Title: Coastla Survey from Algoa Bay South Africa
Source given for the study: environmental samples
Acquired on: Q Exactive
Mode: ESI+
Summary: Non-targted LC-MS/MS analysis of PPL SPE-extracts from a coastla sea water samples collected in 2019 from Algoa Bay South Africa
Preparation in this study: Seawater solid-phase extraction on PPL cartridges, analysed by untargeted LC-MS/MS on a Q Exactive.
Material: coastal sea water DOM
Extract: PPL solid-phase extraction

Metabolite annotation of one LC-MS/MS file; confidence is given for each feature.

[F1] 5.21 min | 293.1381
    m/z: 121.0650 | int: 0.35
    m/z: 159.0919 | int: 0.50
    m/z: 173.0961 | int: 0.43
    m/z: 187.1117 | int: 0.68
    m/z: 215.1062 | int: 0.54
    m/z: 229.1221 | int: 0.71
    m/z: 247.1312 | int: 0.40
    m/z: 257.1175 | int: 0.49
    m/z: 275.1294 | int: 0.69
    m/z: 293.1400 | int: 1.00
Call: The ion is C16H21O5+. (p = 1.00).
Peak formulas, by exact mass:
  121.0650 C8H9O+ loss of C8H12O4
  173.0961 C12H13O+ loss of C4H8O4
  187.1117 C13H15O+ loss of C3H6O4
  215.1062 C14H15O2+ loss of C2H6O3
  229.1221 C15H17O2+ loss of CH2O2 + H2O
  257.1175 C16H17O3+ loss of 2 H2O
  293.1400 C16H21O5+ precursor

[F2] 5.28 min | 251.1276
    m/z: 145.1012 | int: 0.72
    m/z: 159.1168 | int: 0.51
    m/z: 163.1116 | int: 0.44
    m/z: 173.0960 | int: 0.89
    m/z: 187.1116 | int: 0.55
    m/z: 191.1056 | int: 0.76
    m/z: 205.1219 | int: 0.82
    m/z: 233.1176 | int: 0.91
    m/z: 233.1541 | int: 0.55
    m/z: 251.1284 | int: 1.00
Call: The ion is C14H19O4+. (p = 1.00).
Peak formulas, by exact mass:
  145.1012 C11H13+ loss of C3H6O4
  159.1168 C12H15+ loss of C2H4O4
  163.1116 C11H15O+ loss of C3H4O3
  173.0960 C12H13O+ loss of C2H6O3
  187.1116 C13H15O+ loss of CH2O2 + H2O
  205.1219 C13H17O2+ loss of CH2O2
  233.1176 C14H17O3+ loss of H2O
  251.1284 C14H19O4+ precursor

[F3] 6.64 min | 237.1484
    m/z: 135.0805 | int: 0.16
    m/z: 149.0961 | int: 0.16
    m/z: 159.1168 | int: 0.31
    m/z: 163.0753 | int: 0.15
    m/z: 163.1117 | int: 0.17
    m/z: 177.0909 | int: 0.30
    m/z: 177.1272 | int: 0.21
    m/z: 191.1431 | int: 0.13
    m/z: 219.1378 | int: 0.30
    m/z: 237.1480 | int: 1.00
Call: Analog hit: parthenolide | C=C1C(=O)OC2C1CCC(C)=CCCC1(C)OC21 | [M+H]+ | delta -12.0000 | -C. That gives C14H20O3 ([M+H]+). Treat the relationship as a lead only.
Peak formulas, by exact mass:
  135.0805 C9H11O+ loss of C5H10O2
  149.0961 C10H13O+ loss of C4H8O2
  159.1168 C12H15+ loss of C2H6O3
  163.0753 C10H11O2+ loss of C4H10O
  163.1117 C11H15O+ loss of C3H6O2
  177.0909 C11H13O2+ loss of C3H8O
  177.1272 C12H17O+ loss of C2H4O2
  191.1431 C13H19O+ loss of CH2O2
  219.1378 C14H19O2+ loss of H2O
  237.1480 C14H21O3+ precursor

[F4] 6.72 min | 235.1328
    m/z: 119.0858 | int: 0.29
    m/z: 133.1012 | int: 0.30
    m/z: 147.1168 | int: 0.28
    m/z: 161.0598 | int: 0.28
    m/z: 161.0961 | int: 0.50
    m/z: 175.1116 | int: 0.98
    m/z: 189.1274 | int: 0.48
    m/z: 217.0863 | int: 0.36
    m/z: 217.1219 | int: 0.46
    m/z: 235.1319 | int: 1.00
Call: The ion is C14H19O3+. (p = 1.00).
Peak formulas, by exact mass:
  119.0858 C9H11+ loss of C5H8O3
  147.1168 C11H15+ loss of C3H4O3
  161.0598 C10H9O2+ loss of C4H10O
  161.0961 C11H13O+ loss of C3H6O2
  175.1116 C12H15O+ loss of C2H4O2
  189.1274 C13H17O+ loss of CH2O2
  217.1219 C14H17O2+ loss of H2O
  235.1319 C14H19O3+ precursor

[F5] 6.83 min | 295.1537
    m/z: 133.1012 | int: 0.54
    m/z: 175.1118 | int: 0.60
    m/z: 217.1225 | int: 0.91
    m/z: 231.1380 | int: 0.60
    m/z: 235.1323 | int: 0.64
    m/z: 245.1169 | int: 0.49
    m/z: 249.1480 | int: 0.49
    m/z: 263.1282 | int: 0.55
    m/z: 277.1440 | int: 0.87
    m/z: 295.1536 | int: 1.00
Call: The ion is C16H23O5+. (p = 1.00).
Peak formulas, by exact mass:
  175.1118 C12H15O+ loss of C4H8O4
  217.1225 C14H17O2+ loss of C2H6O3
  231.1380 C15H19O2+ loss of CH2O2 + H2O
  235.1323 C14H19O3+ loss of C2H4O2
  245.1169 C15H17O3+ loss of CH6O2
  249.1480 C15H21O3+ loss of CH2O2
  263.1282 C15H19O4+ loss of CH4O
  277.1440 C16H21O4+ loss of H2O
  295.1536 C16H23O5+ precursor

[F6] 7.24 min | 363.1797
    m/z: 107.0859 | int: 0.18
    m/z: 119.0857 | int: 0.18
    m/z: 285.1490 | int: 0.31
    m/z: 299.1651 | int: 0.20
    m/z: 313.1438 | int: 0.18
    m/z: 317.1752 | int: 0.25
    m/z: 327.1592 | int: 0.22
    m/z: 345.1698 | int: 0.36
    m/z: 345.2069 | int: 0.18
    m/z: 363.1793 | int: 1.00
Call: Ion C20H27O6+, likely [M+H]+ of C20H26O6; structure open. (p = 0.73).
Peak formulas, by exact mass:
  107.0859 C8H11+
  119.0857 C9H11+
  285.1490 C18H21O3+ loss of C2H6O3
  299.1651 C19H23O3+ loss of CH2O2 + H2O
  313.1438 C19H21O4+ loss of CH6O2
  317.1752 C19H25O4+ loss of CH2O2
  327.1592 C20H23O4+ loss of 2 H2O
  345.1698 C20H25O5+ loss of H2O
  363.1793 C20H27O6+ precursor

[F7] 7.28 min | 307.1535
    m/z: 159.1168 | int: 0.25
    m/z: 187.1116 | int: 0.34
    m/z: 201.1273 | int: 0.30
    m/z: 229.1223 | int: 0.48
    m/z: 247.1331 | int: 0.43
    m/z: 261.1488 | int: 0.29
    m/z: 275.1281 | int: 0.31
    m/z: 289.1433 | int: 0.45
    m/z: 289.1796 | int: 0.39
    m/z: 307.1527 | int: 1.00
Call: The ion is C17H23O5+. (p = 1.00).
Peak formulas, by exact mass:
  159.1168 C12H15+ loss of C5H8O5
  187.1116 C13H15O+ loss of C4H8O4
  201.1273 C14H17O+ loss of C3H6O4
  229.1223 C15H17O2+ loss of C2H6O3
  247.1331 C15H19O3+ loss of C2H4O2
  261.1488 C16H21O3+ loss of CH2O2
  275.1281 C16H19O4+ loss of CH4O
  289.1433 C17H21O4+ loss of H2O
  307.1527 C17H23O5+ precursor

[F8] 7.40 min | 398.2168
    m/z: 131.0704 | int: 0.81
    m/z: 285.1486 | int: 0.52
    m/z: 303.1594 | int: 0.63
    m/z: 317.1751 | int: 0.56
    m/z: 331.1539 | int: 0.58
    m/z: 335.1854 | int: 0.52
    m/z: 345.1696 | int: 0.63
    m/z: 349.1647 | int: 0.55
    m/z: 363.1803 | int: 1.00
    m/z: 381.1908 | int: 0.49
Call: Ion C20H32NO7+, likely [M+NH4]+ of C20H28O7; structure open. (p = 0.97).
Peak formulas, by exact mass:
  131.0704 C6H11O3+
  285.1486 C18H21O3+ loss of C2H11NO4
  303.1594 C18H23O4+ loss of C2H9NO3
  317.1751 C19H25O4+ loss of CH7NO3
  331.1539 C19H23O5+ loss of CH9NO2
  335.1854 C19H27O5+ loss of CH5NO2
  345.1696 C20H25O5+ loss of 2 H2O + NH3
  349.1647 C19H25O6+ loss of CH7NO
  363.1803 C20H27O6+ loss of H2O + NH3
  381.1908 C20H29O7+ loss of NH3
